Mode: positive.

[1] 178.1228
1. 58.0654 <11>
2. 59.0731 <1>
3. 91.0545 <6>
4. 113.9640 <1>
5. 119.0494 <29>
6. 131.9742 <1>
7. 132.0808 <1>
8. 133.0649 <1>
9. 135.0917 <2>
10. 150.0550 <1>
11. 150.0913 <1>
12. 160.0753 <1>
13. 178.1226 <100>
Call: Composition C11H16NO+; not identified further. Estimated probability 1.00. RT = 141 s.
Candidates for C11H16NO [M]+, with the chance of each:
(3-formylphenyl)methyl-trimethylazanium, C[N+](C)(C)Cc1cccc(C=O)c1, p=0.31
(2-formylphenyl)methyl-trimethylazanium, C[N+](C)(C)Cc1ccccc1C=O, p=0.27
trimethyl(phenacyl)azanium, C[N+](C)(C)CC(=O)c1ccccc1, p=0.16
(4-formylphenyl)methyl-trimethylazanium, C[N+](C)(C)Cc1ccc(C=O)cc1, p=0.04
other, p=0.22
Peak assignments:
178.1226 = C11H16NO+ precursor
119.0494 = C8H7O+
91.0545 = C7H7+
58.0654 = C3H8N+

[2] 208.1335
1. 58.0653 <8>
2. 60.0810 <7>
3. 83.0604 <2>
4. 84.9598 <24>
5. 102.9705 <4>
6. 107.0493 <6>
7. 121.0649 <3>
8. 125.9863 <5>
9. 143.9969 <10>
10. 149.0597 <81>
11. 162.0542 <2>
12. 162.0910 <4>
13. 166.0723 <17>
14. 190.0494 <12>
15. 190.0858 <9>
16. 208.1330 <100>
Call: Composition C12H18NO2+; not identified further. Estimated probability 1.00. RT = 142 s.
Peak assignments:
208.1330 = C12H18NO2+ precursor
162.0910 = C10H12NO+
149.0597 = C9H9O2+
107.0493 = C7H7O+
60.0810 = C3H10N+
58.0653 = C3H8N+

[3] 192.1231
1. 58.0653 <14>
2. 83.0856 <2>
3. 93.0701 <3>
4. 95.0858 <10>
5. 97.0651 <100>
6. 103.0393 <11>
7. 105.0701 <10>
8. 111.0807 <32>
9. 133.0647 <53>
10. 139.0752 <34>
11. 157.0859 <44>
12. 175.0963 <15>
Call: C8H18NO4+; most likely C8H14O4 as [M+NH4]+. No structure assigned. Estimated probability 0.94. RT = 144 s.
Peak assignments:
175.0963 = C8H15O4+
157.0859 = C8H13O3+
139.0752 = C8H11O2+
111.0807 = C7H11O+
103.0393 = C4H7O3+
97.0651 = C6H9O+
95.0858 = C7H11+

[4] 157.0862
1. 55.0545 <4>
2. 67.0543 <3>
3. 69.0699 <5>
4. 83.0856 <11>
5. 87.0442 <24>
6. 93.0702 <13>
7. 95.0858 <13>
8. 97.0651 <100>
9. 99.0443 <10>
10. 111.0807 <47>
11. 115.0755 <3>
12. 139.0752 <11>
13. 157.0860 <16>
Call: Composition C8H13O3+; not identified further. Estimated probability 1.00. RT = 144 s.
Peak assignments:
157.0860 = C8H13O3+ precursor
139.0752 = C8H11O2+
111.0807 = C7H11O+
99.0443 = C5H7O2+
97.0651 = C6H9O+
95.0858 = C7H11+
93.0702 = C7H9+
87.0442 = C4H7O2+
83.0856 = C6H11+
69.0699 = C5H9+
55.0545 = C4H7+

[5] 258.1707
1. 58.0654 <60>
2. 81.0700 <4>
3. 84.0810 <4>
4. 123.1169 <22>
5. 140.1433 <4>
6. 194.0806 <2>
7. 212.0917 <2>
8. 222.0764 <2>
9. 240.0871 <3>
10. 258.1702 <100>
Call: C13H24NO4+; most likely C13H23NO4 as [M+H]+. No structure assigned. Estimated probability 0.98. RT = 144 s.
Candidates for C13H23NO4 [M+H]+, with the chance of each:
4-oxo-4-(2,2,6,6-tetramethylpiperidin-4-yl)oxybutanoic acid, CC1(C)CC(OC(=O)CCC(=O)O)CC(C)(C)N1, p=0.39
COC(=O)CC(=O)OC1CC(C)(C)NC(C)(C)C1, p=0.07
other, p=0.54
Peak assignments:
258.1702 = C13H24NO4+ precursor
140.1433 = C9H18N+
123.1169 = C9H15+
84.0810 = C5H10N+
81.0700 = C6H9+
58.0654 = C3H8N+

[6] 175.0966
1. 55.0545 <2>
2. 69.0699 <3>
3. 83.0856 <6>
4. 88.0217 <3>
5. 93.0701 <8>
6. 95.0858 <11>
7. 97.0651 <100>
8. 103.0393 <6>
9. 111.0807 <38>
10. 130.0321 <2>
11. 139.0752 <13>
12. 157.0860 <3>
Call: C8H15O4+; most likely C8H14O4 as [M+H]+. No structure assigned. Estimated probability 0.78. RT = 145 s.
Peak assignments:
139.0752 = C8H11O2+
111.0807 = C7H11O+
103.0393 = C4H7O3+
97.0651 = C6H9O+
95.0858 = C7H11+
93.0701 = C7H9+
83.0856 = C6H11+

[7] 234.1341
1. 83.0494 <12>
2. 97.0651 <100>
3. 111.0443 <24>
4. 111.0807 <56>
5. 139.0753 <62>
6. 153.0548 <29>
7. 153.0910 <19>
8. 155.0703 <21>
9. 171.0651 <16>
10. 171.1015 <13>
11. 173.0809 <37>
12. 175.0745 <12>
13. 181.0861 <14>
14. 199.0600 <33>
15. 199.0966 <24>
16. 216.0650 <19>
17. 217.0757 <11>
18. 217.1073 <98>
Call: Composition C10H20NO5+; not identified further. Estimated probability 1.00. RT = 146 s.
Peak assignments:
217.1073 = C10H17O5+
199.0966 = C10H15O4+
181.0861 = C10H13O3+
173.0809 = C8H13O4+
171.1015 = C9H15O3+
171.0651 = C8H11O4+
155.0703 = C8H11O3+
153.0910 = C9H13O2+
153.0548 = C8H9O3+
139.0753 = C8H11O2+
111.0807 = C7H11O+
111.0443 = C6H7O2+
97.0651 = C6H9O+
83.0494 = C5H7O+

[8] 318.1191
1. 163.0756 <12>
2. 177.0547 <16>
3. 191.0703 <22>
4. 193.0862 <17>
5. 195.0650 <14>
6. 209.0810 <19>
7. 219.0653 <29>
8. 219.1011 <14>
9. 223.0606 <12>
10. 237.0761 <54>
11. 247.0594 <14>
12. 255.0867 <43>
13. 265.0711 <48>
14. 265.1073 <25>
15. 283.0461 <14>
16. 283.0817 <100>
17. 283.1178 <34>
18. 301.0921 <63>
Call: C13H20NO8+; most likely C13H16O8 as [M+NH4]+. No structure assigned. Estimated probability 0.98. RT = 146 s.
Peak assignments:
301.0921 = C13H17O8+
283.0817 = C13H15O7+
265.0711 = C13H13O6+
255.0867 = C12H15O6+
247.0594 = C13H11O5+
237.0761 = C12H13O5+
223.0606 = C11H11O5+
219.0653 = C12H11O4+
209.0810 = C11H13O4+
195.0650 = C10H11O4+
193.0862 = C11H13O3+
191.0703 = C11H11O3+
177.0547 = C10H9O3+
163.0756 = C10H11O2+

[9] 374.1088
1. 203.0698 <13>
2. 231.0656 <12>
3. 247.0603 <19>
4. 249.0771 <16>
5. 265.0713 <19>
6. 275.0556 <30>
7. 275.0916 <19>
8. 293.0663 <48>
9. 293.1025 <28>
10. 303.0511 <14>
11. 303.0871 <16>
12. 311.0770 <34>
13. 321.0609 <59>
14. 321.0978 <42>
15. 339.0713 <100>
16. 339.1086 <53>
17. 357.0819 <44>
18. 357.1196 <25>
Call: C15H20NO10+; most likely C15H16O10 as [M+NH4]+. No structure assigned. Estimated probability 0.97. RT = 146 s.
Peak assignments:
357.0819 = C15H17O10+
339.0713 = C15H15O9+
321.0609 = C15H13O8+
311.0770 = C14H15O8+
303.0511 = C15H11O7+
293.0663 = C14H13O7+
275.0556 = C14H11O6+
265.0713 = C13H13O6+
249.0771 = C13H13O5+
247.0603 = C13H11O5+
231.0656 = C13H11O4+
203.0698 = C12H11O3+

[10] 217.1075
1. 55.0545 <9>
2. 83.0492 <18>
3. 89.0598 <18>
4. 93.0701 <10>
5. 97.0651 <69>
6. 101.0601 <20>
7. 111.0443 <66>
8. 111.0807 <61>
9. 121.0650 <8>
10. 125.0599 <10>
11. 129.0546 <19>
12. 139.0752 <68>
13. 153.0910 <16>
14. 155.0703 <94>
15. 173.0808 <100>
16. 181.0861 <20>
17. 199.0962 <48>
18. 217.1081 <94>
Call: Composition C10H17O5+; not identified further. Estimated probability 0.98. RT = 149 s.
Peak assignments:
217.1081 = C10H17O5+ precursor
199.0962 = C10H15O4+
181.0861 = C10H13O3+
173.0808 = C8H13O4+
155.0703 = C8H11O3+
153.0910 = C9H13O2+
139.0752 = C8H11O2+
129.0546 = C6H9O3+
125.0599 = C7H9O2+
121.0650 = C8H9O+
111.0807 = C7H11O+
111.0443 = C6H7O2+
101.0601 = C5H9O2+
97.0651 = C6H9O+
93.0701 = C7H9+
89.0598 = C4H9O2+
83.0492 = C5H7O+
55.0545 = C4H7+

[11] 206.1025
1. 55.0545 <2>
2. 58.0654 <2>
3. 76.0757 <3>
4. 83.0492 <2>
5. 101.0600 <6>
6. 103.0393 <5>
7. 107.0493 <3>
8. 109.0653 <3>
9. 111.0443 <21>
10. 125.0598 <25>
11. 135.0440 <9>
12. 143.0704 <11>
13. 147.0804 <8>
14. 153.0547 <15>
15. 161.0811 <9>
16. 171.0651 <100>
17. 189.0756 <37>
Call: C8H16NO5+; most likely C8H12O5 as [M+NH4]+. No structure assigned. Estimated probability 0.95. RT = 149 s.
Peak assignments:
189.0756 = C8H13O5+
171.0651 = C8H11O4+
161.0811 = C7H13O4+
153.0547 = C8H9O3+
143.0704 = C7H11O3+
135.0440 = C8H7O2+
125.0598 = C7H9O2+
111.0443 = C6H7O2+
103.0393 = C4H7O3+
101.0600 = C5H9O2+

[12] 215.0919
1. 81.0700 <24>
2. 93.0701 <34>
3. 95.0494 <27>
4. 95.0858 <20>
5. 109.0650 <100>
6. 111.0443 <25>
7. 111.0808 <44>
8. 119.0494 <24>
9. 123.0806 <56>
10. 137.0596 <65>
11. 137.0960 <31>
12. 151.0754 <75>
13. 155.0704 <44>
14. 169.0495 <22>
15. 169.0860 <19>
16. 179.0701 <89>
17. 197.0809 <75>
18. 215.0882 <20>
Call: Composition C10H15O5+; not identified further. Estimated probability 1.00. RT = 150 s.
Peak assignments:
197.0809 = C10H13O4+
179.0701 = C10H11O3+
169.0860 = C9H13O3+
169.0495 = C8H9O4+
155.0704 = C8H11O3+
151.0754 = C9H11O2+
137.0960 = C9H13O+
137.0596 = C8H9O2+
123.0806 = C8H11O+
119.0494 = C8H7O+
111.0808 = C7H11O+
111.0443 = C6H7O2+
109.0650 = C7H9O+
95.0858 = C7H11+
95.0494 = C6H7O+
93.0701 = C7H9+
81.0700 = C6H9+

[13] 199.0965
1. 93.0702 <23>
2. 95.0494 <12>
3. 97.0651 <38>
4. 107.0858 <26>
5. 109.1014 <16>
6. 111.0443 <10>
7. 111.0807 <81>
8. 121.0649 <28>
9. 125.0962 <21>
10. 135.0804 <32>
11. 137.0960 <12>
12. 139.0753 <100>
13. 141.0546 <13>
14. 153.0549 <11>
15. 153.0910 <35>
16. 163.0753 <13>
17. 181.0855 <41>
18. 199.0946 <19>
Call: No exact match. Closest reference: Hydroxyphenyllactic acid, O=C(O)C(O)Cc1ccc(O)cc1 ([M+H]+ 183.0652), shifted by +16.0313 (+CH4). (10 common, 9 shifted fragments) Ion C10H15O4+, neutral C10H14O4. The formula is firmer than the structure. May be an in-source fragment of scan 10. RT = 151 s.
Peak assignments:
199.0946 = C10H15O4+ precursor
181.0855 = C10H13O3+
163.0753 = C10H11O2+
153.0910 = C9H13O2+
139.0753 = C8H11O2+
137.0960 = C9H13O+
135.0804 = C9H11O+
125.0962 = C8H13O+
121.0649 = C8H9O+
111.0807 = C7H11O+
109.1014 = C8H13+
107.0858 = C8H11+
97.0651 = C6H9O+
95.0494 = C6H7O+
93.0702 = C7H9+

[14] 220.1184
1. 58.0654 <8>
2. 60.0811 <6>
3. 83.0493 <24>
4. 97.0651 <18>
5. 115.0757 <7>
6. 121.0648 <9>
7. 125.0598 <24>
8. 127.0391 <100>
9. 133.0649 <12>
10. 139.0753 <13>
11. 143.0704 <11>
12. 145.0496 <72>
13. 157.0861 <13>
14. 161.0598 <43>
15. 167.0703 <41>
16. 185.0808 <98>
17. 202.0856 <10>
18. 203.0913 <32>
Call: Composition C9H18NO5+; not identified further. Estimated probability 1.00. RT = 151 s.
Peak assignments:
203.0913 = C9H15O5+
185.0808 = C9H13O4+
167.0703 = C9H11O3+
157.0861 = C8H13O3+
145.0496 = C6H9O4+
143.0704 = C7H11O3+
139.0753 = C8H11O2+
127.0391 = C6H7O3+
125.0598 = C7H9O2+
121.0648 = C8H9O+
115.0757 = C6H11O2+
97.0651 = C6H9O+
83.0493 = C5H7O+
60.0811 = C3H10N+
58.0654 = C3H8N+

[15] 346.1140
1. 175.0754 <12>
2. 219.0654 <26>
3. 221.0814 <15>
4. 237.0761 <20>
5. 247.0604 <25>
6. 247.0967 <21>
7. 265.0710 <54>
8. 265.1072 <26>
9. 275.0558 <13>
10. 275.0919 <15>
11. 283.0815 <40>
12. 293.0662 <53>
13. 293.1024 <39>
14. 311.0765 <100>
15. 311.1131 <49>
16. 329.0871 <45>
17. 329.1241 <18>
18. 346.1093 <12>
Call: C14H20NO9+; most likely C14H16O9 as [M+NH4]+. No structure assigned. Estimated probability 0.99. RT = 151 s.
Peak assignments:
329.0871 = C14H17O9+
311.0765 = C14H15O8+
293.0662 = C14H13O7+
283.0815 = C13H15O7+
275.0558 = C14H11O6+
265.0710 = C13H13O6+
247.0604 = C13H11O5+
237.0761 = C12H13O5+
221.0814 = C12H13O4+
219.0654 = C12H11O4+
175.0754 = C11H11O2+

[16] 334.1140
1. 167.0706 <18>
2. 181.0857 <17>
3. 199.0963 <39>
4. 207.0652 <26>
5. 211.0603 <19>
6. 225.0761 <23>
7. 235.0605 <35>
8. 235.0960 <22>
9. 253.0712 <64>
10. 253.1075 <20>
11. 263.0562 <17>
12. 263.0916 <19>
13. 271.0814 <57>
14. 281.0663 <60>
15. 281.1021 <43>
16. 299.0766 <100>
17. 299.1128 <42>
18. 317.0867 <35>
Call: C13H20NO9+; most likely C13H16O9 as [M+NH4]+. No structure assigned. Estimated probability 0.98. RT = 152 s.
Peak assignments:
317.0867 = C13H17O9+
299.0766 = C13H15O8+
281.0663 = C13H13O7+
271.0814 = C12H15O7+
263.0562 = C13H11O6+
253.0712 = C12H13O6+
235.0605 = C12H11O5+
225.0761 = C11H13O5+
211.0603 = C10H11O5+
207.0652 = C11H11O4+
199.0963 = C10H15O4+
181.0857 = C10H13O3+
167.0706 = C9H11O3+

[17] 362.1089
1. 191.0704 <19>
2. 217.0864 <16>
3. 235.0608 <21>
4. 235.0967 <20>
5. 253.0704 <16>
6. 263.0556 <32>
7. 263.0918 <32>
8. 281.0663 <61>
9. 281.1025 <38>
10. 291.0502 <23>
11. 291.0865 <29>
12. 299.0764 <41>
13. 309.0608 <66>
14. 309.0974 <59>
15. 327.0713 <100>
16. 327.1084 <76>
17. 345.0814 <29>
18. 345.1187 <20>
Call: C14H20NO10+; most likely C14H16O10 as [M+NH4]+. No structure assigned. Estimated probability 0.99. RT = 153 s.
Peak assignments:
345.0814 = C14H17O10+
327.0713 = C14H15O9+
309.0608 = C14H13O8+
299.0764 = C13H15O8+
291.0502 = C14H11O7+
281.0663 = C13H13O7+
263.0556 = C13H11O6+
253.0704 = C12H13O6+
235.0967 = C13H15O4+
235.0608 = C12H11O5+
217.0864 = C13H13O3+
191.0704 = C11H11O3+

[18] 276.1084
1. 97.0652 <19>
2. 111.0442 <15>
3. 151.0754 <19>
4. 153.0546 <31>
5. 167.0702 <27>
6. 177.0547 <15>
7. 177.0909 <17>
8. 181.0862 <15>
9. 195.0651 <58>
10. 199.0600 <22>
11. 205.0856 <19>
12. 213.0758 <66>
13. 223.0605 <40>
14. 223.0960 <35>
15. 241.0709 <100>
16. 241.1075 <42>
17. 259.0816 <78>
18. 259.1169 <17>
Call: Composition C11H18NO7+; not identified further. Estimated probability 0.93. RT = 158 s.
Peak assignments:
259.0816 = C11H15O7+
241.0709 = C11H13O6+
223.0605 = C11H11O5+
213.0758 = C10H13O5+
199.0600 = C9H11O5+
195.0651 = C10H11O4+
181.0862 = C10H13O3+
177.0547 = C10H9O3+
167.0702 = C9H11O3+
153.0546 = C8H9O3+
151.0754 = C9H11O2+
111.0442 = C6H7O2+
97.0652 = C6H9O+

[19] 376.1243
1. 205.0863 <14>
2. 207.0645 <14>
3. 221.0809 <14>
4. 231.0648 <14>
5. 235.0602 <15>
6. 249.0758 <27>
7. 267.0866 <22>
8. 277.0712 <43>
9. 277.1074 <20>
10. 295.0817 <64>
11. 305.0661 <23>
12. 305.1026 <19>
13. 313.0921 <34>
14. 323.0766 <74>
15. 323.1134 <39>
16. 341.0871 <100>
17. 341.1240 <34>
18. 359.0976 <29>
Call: C15H22NO10+; most likely C15H18O10 as [M+NH4]+. No structure assigned. Estimated probability 0.99. RT = 159 s.
Peak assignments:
359.0976 = C15H19O10+
341.0871 = C15H17O9+
323.0766 = C15H15O8+
313.0921 = C14H17O8+
305.0661 = C15H13O7+
295.0817 = C14H15O7+
277.0712 = C14H13O6+
267.0866 = C13H15O6+
249.0758 = C13H13O5+
235.0602 = C12H11O5+
231.0648 = C13H11O4+
221.0809 = C12H13O4+
207.0645 = C11H11O4+
205.0863 = C12H13O3+

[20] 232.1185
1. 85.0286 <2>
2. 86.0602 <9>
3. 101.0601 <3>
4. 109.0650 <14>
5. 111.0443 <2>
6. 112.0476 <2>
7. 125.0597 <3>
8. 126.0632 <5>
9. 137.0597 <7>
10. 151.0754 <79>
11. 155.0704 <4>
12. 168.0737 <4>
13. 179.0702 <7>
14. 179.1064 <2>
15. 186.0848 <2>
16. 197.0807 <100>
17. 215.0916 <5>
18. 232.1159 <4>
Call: C10H18NO5+; most likely C10H14O5 as [M+NH4]+. No structure assigned. Estimated probability 0.96. RT = 159 s.
Peak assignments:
232.1159 = C10H18NO5+ precursor
215.0916 = C10H15O5+
197.0807 = C10H13O4+
179.0702 = C10H11O3+
155.0704 = C8H11O3+
151.0754 = C9H11O2+
137.0597 = C8H9O2+
109.0650 = C7H9O+

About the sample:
Study organism: Cyanobacteria
Instrument: Q Exactive
Study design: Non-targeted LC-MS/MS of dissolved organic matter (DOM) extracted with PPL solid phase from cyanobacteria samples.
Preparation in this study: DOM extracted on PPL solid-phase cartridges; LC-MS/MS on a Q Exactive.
Material: dissolved organic matter PPL extract
Extract: PPL solid phase extraction
Data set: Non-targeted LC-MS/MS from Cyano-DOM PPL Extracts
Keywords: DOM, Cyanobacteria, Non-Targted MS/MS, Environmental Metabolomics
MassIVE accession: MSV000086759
